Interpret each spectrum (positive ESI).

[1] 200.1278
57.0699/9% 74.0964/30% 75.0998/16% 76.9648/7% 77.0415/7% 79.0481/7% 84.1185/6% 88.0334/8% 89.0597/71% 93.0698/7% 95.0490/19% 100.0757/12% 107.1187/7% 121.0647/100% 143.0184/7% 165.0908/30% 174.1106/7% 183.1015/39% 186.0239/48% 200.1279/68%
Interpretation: Composition C10H18NO3+; not identified further. Class: Phenol ethers. RT 2.6 min.
Fragment ions: 57.0699: C4H9+ | 89.0597: C4H9O2+ | 93.0698: C7H9+ | 95.0490: C6H7O+ | 121.0647: C8H9O+ | 165.0908: C10H13O2+ | 183.1015: C10H15O3+ | 200.1279: precursor

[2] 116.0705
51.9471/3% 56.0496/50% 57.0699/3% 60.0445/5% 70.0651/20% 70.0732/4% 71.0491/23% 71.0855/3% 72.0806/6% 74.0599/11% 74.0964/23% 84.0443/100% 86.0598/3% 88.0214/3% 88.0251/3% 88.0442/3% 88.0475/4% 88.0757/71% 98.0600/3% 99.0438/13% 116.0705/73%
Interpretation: Composition C5H10NO2+; not identified further. RT 2.7 min.
Fragment ions: 56.0496: C3H6N+ | 60.0445: C2H6NO+ | 70.0651: C4H8N+ | 71.0491: C4H7O+ | 72.0806: C4H10N+ | 74.0599: C3H8NO+ | 84.0443: C4H6NO+ | 88.0757: C4H10NO+ | 99.0438: C5H7O2+ | 116.0705: precursor

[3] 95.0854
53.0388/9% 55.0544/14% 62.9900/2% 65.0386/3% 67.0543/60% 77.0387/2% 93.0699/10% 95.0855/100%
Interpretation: Composition C7H11+; not identified further. RT 2.7 min.
Fragment ions: 53.0388: C4H5+ | 55.0544: C4H7+ | 65.0386: C5H5+ | 67.0543: C5H7+ | 95.0855: precursor

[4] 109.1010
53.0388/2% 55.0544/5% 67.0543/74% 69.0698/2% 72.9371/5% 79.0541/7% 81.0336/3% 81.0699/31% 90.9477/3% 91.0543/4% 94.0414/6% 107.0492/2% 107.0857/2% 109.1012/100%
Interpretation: Composition C8H13+; not identified further. RT 2.7 min.
Fragment ions: 55.0544: C4H7+ | 67.0543: C5H7+ | 79.0541: C6H7+ | 81.0699: C6H9+ | 109.1012: precursor

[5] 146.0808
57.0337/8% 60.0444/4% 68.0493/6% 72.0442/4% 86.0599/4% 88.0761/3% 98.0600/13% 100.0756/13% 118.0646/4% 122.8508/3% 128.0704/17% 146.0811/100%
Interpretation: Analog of Aminoadipate (NC(CCCC(=O)O)C(=O)O); mass difference -15.9949, -O. Ion C6H12NO3+, neutral C6H11NO3. The formula is firmer than the structure. RT 2.7 min.
Fragment ions: 68.0493: C4H6N+ | 72.0442: C3H6NO+ | 86.0599: C4H8NO+ | 88.0761: C4H10NO+ | 98.0600: C5H8NO+ | 100.0756: C5H10NO+ | 128.0704: C6H10NO2+ | 146.0811: precursor

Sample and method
Instrument: Q Exactive HF
Preparation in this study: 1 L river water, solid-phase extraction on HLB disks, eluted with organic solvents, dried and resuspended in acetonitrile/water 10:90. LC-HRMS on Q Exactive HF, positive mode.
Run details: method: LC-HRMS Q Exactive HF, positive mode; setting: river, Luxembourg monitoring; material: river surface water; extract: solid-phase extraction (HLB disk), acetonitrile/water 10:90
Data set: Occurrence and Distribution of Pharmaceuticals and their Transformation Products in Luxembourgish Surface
